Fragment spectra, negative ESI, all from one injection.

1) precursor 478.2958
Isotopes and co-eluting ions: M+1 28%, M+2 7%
59.0134 (9),
78.9605 (9) = O3P-,
140.0155 (7),
141.0156 (6),
196.0375 (11) = C5H11NO5P-,
281.2483 (100) = C18H33O2-,
282.2508 (27)
What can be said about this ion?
Level 3: C23H46NO7P | [M-H]- | LPE 18:1 or isomer. Retention 1.5 min. CE 35.

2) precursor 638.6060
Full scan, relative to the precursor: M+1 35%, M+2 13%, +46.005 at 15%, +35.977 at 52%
141.0182 (8),
217.0016 (4),
225.2228 (7) = C15H29O-,
255.2319 (25) = C16H31O2-,
256.2357 (8),
267.2329 (71) = C17H31O2-,
268.2365 (13),
280.2596 (4),
321.3152 (6) = C22H41O-,
323.3267 (5),
338.3424 (29) = C22H44NO-,
339.3307 (53),
340.3291 (12),
352.3595 (3),
353.3470 (4),
364.3614 (16) = C24H46NO-,
380.3521 (20) = C24H46NO2-,
381.3622 (9),
382.3672 (100) = C24H48NO2-,
383.3702 (33),
384.3742 (5),
394.3677 (70) = C25H48NO2-,
395.3712 (15),
396.3717 (4),
602.5869 (10) = C40H76NO2- loss of 2 H2O,
603.5895 (5),
620.6004 (4) = C40H78NO3- loss of H2O,
638.6113 (22) = C40H80NO4- precursor
Identity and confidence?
[M-H]- of Cer 40:0;O3, C40H81NO4. Another ion of the same compound would help confirm this. (p = 0.93). Retention 7.5 min. CE 35.

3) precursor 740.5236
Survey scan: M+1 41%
140.0108 (4),
255.2292 (5),
279.2328 (100) = C18H31O2-,
280.2366 (20),
281.2475 (46) = C18H33O2-,
282.2522 (9),
305.2495 (9) = C20H33O2-,
740.5270 (4) = C41H75NO8P- precursor
What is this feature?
Fragments are those of a phosphatidylethanolamine. Mass fits PE 18:1_18:2, C41H76NO8P, as [M-H]-. Retention 5.5 min. CE 35.

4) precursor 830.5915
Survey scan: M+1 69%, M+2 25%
59.0144 (11) = C2H3O2-,
72.9951 (6),
75.0090 (4),
141.0145 (4),
267.2284 (6),
269.2481 (31) = C17H33O2-,
270.2529 (8),
279.2327 (100) = C18H31O2-,
280.2378 (25),
281.2442 (13),
282.2515 (4),
303.2348 (4) = C20H31O2-,
494.3242 (7) = C24H49NO7P-,
756.5530 (46) = C42H79NO8P- loss of C3H6O2,
757.5605 (24),
758.5538 (5)
Best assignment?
Head-group and chain ions give phosphatidylcholine: PC 17:0_18:2, C43H82NO8P, [M+CH3COO]-. Retention 5.5 min. CE 35.

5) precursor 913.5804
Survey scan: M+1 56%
59.0137 (5) = C2H3O2-,
78.9623 (3),
141.0137 (4),
152.9937 (2),
156.9874 (4),
157.0546 (2),
158.9733 (4),
223.0068 (3),
241.0111 (11) = C6H10O8P-,
242.0124 (2),
283.2661 (6) = C18H35O2-,
297.0346 (3),
303.2317 (3) = C20H31O2-,
305.2491 (4) = C20H33O2-,
327.2286 (3) = C15H36O5P-,
329.2332 (2) = C18H33O5-,
331.2646 (9) = C22H35O2-,
332.2616 (3),
419.2505 (8),
581.3087 (9) = C27H50O11P-,
582.3099 (2),
607.3387 (2),
629.2971 (2),
742.5361 (4),
743.5242 (3),
744.5353 (2),
840.5485 (5),
913.5782 (100) = C49H86O13P- precursor
Identity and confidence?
Head-group and chain ions give phosphatidylinositol: PI 18:0_22:4, C49H87O13P, [M-H]-. Retention 5.1 min. CE 35.

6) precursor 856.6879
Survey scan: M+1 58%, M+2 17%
59.0143 (28) = C2H3O2-,
61.9883 (30),
71.0142 (20) = C3H3O2-,
87.0097 (3),
89.0248 (77) = C3H5O3-,
89.1032 (5),
90.0269 (5),
101.0235 (30) = C4H5O3-,
113.0247 (22) = C5H5O3-,
119.0356 (55) = C4H7O4-,
125.0232 (3),
131.0348 (5) = C5H7O4-,
141.0154 (8),
143.0361 (10) = C6H7O4-,
149.0466 (4),
161.0467 (7) = C6H9O5-,
179.0556 (14) = C6H11O6-,
353.3438 (5) = C23H45O2-,
378.3722 (3),
604.5911 (4),
634.6147 (88) = C41H80NO3-,
635.6140 (53),
636.6182 (16),
785.6524 (3),
796.6652 (100) = C47H90NO8- loss of C2H4O2,
797.6683 (61),
798.6733 (18),
799.6745 (6)
What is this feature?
Composition C49H94NO10-; not identified further. (p = 1.00). Retention 7.3 min. CE 35.

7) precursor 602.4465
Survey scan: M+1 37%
151.1491 (3),
336.2205 (8) = C16H34NO4S-,
350.2369 (100) = C17H36NO4S-,
351.2396 (18),
352.2384 (7),
364.2532 (16) = C18H38NO4S-,
365.2546 (3),
392.2466 (5) = C19H38NO5S-,
602.4412 (12) = C33H64NO6S- precursor
Annotation?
Ion C33H64NO6S-, likely [M-H]- of C33H65NO6S; structure open. (p = 0.90). Retention 3.4 min. CE 35.

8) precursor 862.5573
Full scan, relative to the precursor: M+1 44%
59.0143 (13) = C2H3O2-,
78.9564 (3),
152.9933 (7),
191.1838 (5),
224.0695 (5) = C7H15NO5P-,
229.1947 (6) = C17H25-,
241.0101 (5) = C6H10O8P-,
253.2195 (47) = C16H29O2-,
254.2168 (7),
279.2283 (7),
280.2370 (4),
283.2472 (29),
284.2471 (11),
303.2336 (9) = C20H31O2-,
304.2322 (4),
327.2304 (100),
327.3810 (5),
328.2348 (23),
419.2572 (5),
478.2930 (18),
582.3177 (4),
788.5200 (59) = C45H75NO8P- loss of C3H6O2,
789.5266 (31),
789.6609 (5),
789.7161 (3),
790.5302 (10),
820.6107 (3),
862.5524 (77) = C48H81NO10P- precursor
Which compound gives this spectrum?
PC 16:1_22:6, C46H78NO8P, [M+CH3COO]-; phosphatidylcholine by its class-specific fragments. Retention 4.8 min. CE 35.

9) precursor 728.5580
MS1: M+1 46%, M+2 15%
279.2325 (100) = C18H31O2-,
280.2383 (18),
466.3304 (6) = C23H49NO6P-,
728.5588 (6) = C41H79NO7P- precursor
Which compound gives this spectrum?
Ion C41H79NO7P-, likely [M-H]- of C41H80NO7P; structure open. (p = 0.99). Retention 6.5 min. CE 35.

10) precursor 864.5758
59.0148 (18) = C2H3O2-,
141.0170 (16),
141.0400 (8) = C3H9O6-,
255.2313 (54) = C16H31O2-,
279.2343 (16) = C18H31O2-,
281.2466 (36) = C18H33O2-,
283.2622 (15) = C18H35O2-,
301.2126 (12),
303.2310 (94) = C20H31O2-,
304.2324 (11),
305.0216 (7),
305.2497 (29) = C20H33O2-,
327.2338 (29) = C22H31O2-,
328.2374 (11),
329.2468 (32) = C22H33O2-,
330.2510 (11),
331.2652 (28) = C22H35O2-,
480.3122 (13),
506.3264 (10) = C25H49NO7P-,
508.3452 (7),
700.5107 (8),
790.5352 (19) = C45H77NO8P- loss of C3H6O2,
791.5490 (10),
792.5461 (52),
792.6452 (11),
793.5861 (24),
794.5707 (100) = C45H81NO8P- loss of C3H2O2,
794.7799 (8)
Best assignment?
Level 3: PC 38:6 | C46H80NO8P | [M+CH3COO]-. Retention 5.7 min. CE 35.

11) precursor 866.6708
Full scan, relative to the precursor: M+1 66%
59.0145 (33) = C2H3O2-,
61.9896 (10),
71.0134 (32) = C3H3O2-,
89.0246 (100) = C3H5O3-,
101.0260 (30),
101.0563 (7),
112.9852 (18),
113.0222 (36),
119.0340 (58) = C4H7O4-,
131.0350 (9) = C5H7O4-,
141.0165 (8),
161.0448 (11) = C6H9O5-,
179.0568 (13) = C6H11O6-,
283.2605 (17),
303.2309 (54) = C20H31O2-,
304.2300 (12) = C19H30NO2-,
327.2302 (7) = C22H31O2-,
363.3290 (7) = C24H43O2-,
374.9896 (30),
456.9921 (10),
644.5968 (79) = C42H78NO3-,
645.6016 (48) = C39H81O6-,
646.5972 (11) = C38H80NO6-,
794.5778 (25) = C45H80NO10- loss of C5H12,
795.5900 (9),
806.6495 (69) = C48H88NO8- loss of C2H4O2,
807.6557 (66),
808.6538 (22)
Best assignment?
Ion C50H92NO10-, likely [M+CH3COO]- of C48H89NO8; structure open. Likely class: Sphingolipids. (p = 0.91). Retention 6.7 min. CE 35.

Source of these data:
Instrument: Agilent 6530 QTOF
Run type: pooled QC
Method: lipidomics, negative mode, reversed phase C18, Agilent 6530 QTOF
Sample: material: Blood (serum); sample source: Serum; chromatography: Reversed phase; Agilent ZORBAX Eclipse Plus C18 (50 x 2.1mm,1.8um)
Project: A multi-omic census reveals obesity-associated microRNA miR-let-7 as novel instigator of adipose mitochondrial dysfunction and of intergenerational metabolic decline.
